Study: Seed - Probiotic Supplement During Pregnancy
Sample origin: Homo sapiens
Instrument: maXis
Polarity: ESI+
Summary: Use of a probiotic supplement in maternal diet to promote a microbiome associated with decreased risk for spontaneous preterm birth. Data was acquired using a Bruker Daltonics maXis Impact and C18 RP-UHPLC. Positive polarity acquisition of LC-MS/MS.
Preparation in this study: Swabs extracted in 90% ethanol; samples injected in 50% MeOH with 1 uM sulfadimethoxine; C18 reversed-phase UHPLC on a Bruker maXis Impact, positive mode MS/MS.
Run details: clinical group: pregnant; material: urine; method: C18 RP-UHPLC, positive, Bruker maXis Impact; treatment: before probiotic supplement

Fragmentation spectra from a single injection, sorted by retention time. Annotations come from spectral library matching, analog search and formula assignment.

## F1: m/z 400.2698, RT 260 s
Large | 400.2690 [precursor]
Medium | 85.0281 [C4H5O2+], 93.0693 [C7H9+], 95.0852 [C7H11+], 119.0852 [C9H11+], 135.1165 [C10H15+], 144.1021 [C7H14NO2+], 153.1279 [C10H17O+], 161.1329 [C12H17+], 179.1429 [C12H19O+]
Small | 97.0657, 109.1000 [C8H13+], 133.1005 [C10H13+], 197.1530 [C12H21O2+]
Result: CAR 14:2;O2, C21H37NO6, [M+H]+; acylcarnitine by its class-specific fragments.

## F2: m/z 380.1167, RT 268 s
Large | 169.0648 [C12H9O+], 215.0698 [C13H11O3+ loss of C5H11NO3S]
Medium | 85.0276 [C4H5O2+], 105.0689 [C8H9+], 112.0744, 115.0570 [C6H11S+], 123.0426, 131.0846 [C10H11+], 141.0688 [C11H9+], 187.0756 [C12H11O2+ loss of C6H11NO4S], 188.0793, 197.0609, 198.0659, 300.1612
Result: Composition C18H22NO6S+; not identified further.

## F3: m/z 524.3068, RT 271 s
Large | 155.1066 [C9H15O2+]
Medium | 109.1009 [C8H13+], 141.0179 [C6H5O4+], 156.1096, 173.1170 [C9H17O3+], 277.2156 [C18H29O2+], 295.2261 [C18H31O3+], 299.2370 [C21H31O+], 353.2303
Small | 137.0966 [C9H13O+], 195.1381 [C12H19O2+], 255.2101 [C19H27+], 271.2061 [C19H27O+], 296.2299
Result: C24H46NO11+; most likely C24H42O11 as [M+NH4]+. No structure assigned.

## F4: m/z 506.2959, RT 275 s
Large | 277.2162 [C18H29O2+]
Medium | 121.1016 [C9H13+], 135.1164 [C10H15+], 145.1011 [C11H13+], 161.1320 [C12H17+], 241.1948 [C18H25+], 259.2057 [C18H27O+], 278.2201, 279.2287, 293.2123 [C21H27N+•], 295.2239, 329.1715, 331.2262 [C21H31O3+ loss of C3H13NO7], 332.1859
Result: C24H44NO10+; most likely C24H40O10 as [M+NH4]+. No structure assigned.

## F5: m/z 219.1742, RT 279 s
Large | 203.1428 [C14H19O+ loss of CH4], 219.1738 [precursor]
Medium | 105.0691 [C8H9+ loss of C7H14O], 119.0851 [C9H11+ loss of C6H12O], 121.1007 [C9H13+ loss of C6H10O], 133.1003 [C10H13+ loss of C5H10O], 161.1321 [C12H17+ loss of C3H6O]
Small | 107.0855 [C8H11+ loss of C7H12O], 145.1005 [C11H13+ loss of C4H10O], 147.1172 [C11H15+ loss of C4H8O], 161.0957 [C11H13O+ loss of C4H10], 187.1101, 188.1188, 204.1471
Result: Composition C15H23O+; not identified further.

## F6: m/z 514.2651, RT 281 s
Large | 165.0908 [C10H13O2+]
Medium | 166.0939, 303.1955 [C19H27O3+]
Small | 141.0173 [C6H5O4+], 167.0706 [C9H11O3+], 304.1984, 321.2062 [C19H29O4+ loss of C6H11NO6]
Result: C25H40NO10+; most likely C25H36O10 as [M+NH4]+. No structure assigned. Likely class: Organooxygen compounds.
Possible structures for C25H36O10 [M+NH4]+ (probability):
  alpha-CMBHC glucuronide, Cc1c(C)c2c(c(C)c1OC1OC(C(=O)O)C(O)C(O)C1O)CCC(C)(CCCC(C)C(=O)O)O2, p=0.16
  not listed, p=0.84

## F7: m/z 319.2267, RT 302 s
Large | 109.1004 [C8H13+], 121.1006 [C9H13+ loss of C11H18O3], 147.1163 [C11H15+ loss of C9H16O3], 255.2104 [C19H27+ loss of CH2O2 + H2O], 273.2212 [C19H29O+ loss of CH2O2], 301.2155 [C20H29O2+ loss of H2O]
Medium | 107.0849 [C8H11+], 133.1011 [C10H13+ loss of C10H18O3], 135.1165 [C10H15+ loss of C10H16O3], 149.1320 [C11H17+ loss of C9H14O3], 159.1165 [C12H15+ loss of C8H16O3], 165.1276 [C11H17O+ loss of C9H14O2], 283.2050 [C20H27O+ loss of 2 H2O], 319.2263 [precursor]
Result: Composition C20H31O3+; not identified further. Likely class: Prenol lipids.

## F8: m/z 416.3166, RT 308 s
Large | 107.0846 [C8H11+], 121.1005 [C9H13+], 135.1171 [C10H15+], 147.1165 [C11H15+], 149.1318 [C11H17+], 159.1156 [C12H15+], 161.1327 [C12H17+], 213.1645 [C16H21+], 215.1807, 323.2725 [C24H35+ loss of C2H7NO3], 341.2833 [C24H37O+ loss of C2H5NO2]
Medium | 95.0859 [C7H11+], 133.1010 [C10H13+], 227.1810
Result: Composition C26H42NO3+; not identified further. Likely class: Steroids and steroid derivatives.

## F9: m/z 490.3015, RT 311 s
Large | 279.2319 [C18H31O2+]
Medium | 109.1015 [C8H13+], 121.0999, 123.1173 [C9H15+], 135.1167 [C10H15+], 137.1328 [C10H17+], 141.0173 [C6H5O4+], 149.0950 [C10H13O+], 163.1122 [C11H15O+], 167.1060 [C10H15O2+], 173.1320 [C13H17+], 243.2108 [C18H27+], 261.2211 [C18H29O+], 280.2356
Result: C24H44NO9+; most likely C24H40O9 as [M+NH4]+. No structure assigned. Likely class: Fatty Acyls.

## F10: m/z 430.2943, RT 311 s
Large | 337.2518 [C24H33O+ loss of C2H7NO3], 412.2832 [C26H38NO3+ loss of H2O]
Medium | 123.0817, 133.0987, 158.0812 [C7H12NO3+], 159.1172 [C12H15+], 177.1268 [C12H17O+], 199.1471 [C15H19+], 213.1641 [C16H21+], 219.1743 [C15H23O+], 227.1822, 241.1945 [C18H25+ loss of C8H15NO4], 319.2439, 413.2878
Result: Composition C26H40NO4+; not identified further.

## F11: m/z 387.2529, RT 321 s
Large | 183.1172 [C14H15+], 210.1400 [C16H18+•], 311.2003 [C21H27O2+ loss of C3H8O2], 369.2418 [C24H33O3+ loss of H2O]
Medium | 145.1023, 155.0853 [C12H11+], 157.0996, 169.1007 [C13H13+], 173.0960 [C12H13O+], 197.1320 [C15H17+ loss of C9H18O4], 209.1317 [C16H17+ loss of C8H18O4], 211.1467 [C16H19+ loss of C8H16O4], 351.2347, 370.2471
Result: Composition C24H35O4+; not identified further.

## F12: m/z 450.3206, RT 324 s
Large | 321.2568 [C24H33+ loss of C2H11NO5], 339.2687 [C24H35O+ loss of C2H9NO4], 414.3001 [C26H40NO3+ loss of 2 H2O], 415.3033
Medium | 133.1031, 135.1182, 158.0823, 171.1150, 185.1311 [C14H17+], 201.1633 [C15H21+], 211.1469 [C16H19+], 213.1639 [C16H21+], 215.1793 [C16H23+], 340.2741
Result: glycodeoxycholic acid, C26H43NO5, [M+H]+, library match (level 2). SMILES C1CC2C(CC(O)C3(C)C(C(C)CCC(=O)NCC(=O)O)CCC23)C2(C)CCC(O)CC12 Stereochemistry is not determined.

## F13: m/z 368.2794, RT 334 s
Large | 85.0280 [C4H5O2+], 368.2802 [precursor]
Medium | 144.1020 [C7H14NO2+], 189.1634 [C14H21+ loss of C7H17NO4]
Small | 93.0677, 95.0835, 96.0879, 109.1020, 121.1005 [C9H13+], 123.1172 [C9H15+], 125.0958 [C8H13O+], 145.1006 [C11H13+], 147.1151, 163.1478 [C12H19+]
Result: Composition C21H38NO4+; not identified further. Likely class: Fatty Acyls.

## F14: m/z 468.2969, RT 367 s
Large | 141.0178 [C6H5O4+], 257.2255 [C19H29+]
Medium | 93.0704 [C7H9+], 121.1004 [C9H13+], 135.1169 [C10H15+], 147.1172 [C11H15+], 159.0280 [C6H7O5+], 161.1320 [C12H17+], 163.1494, 175.1486 [C13H19+], 258.2301
Small | 107.0859 [C8H11+], 131.0336 [C5H7O4+], 149.1334
Result: C25H42NO7+; most likely C25H38O7 as [M+NH4]+. No structure assigned.
Possible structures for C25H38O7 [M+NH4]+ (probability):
  CC12C=CCC1C1CCC3CC(OC4OC(C(=O)O)C(O)C(O)C4O)CCC3(C)C1CC2, p=0.25
  not listed, p=0.75
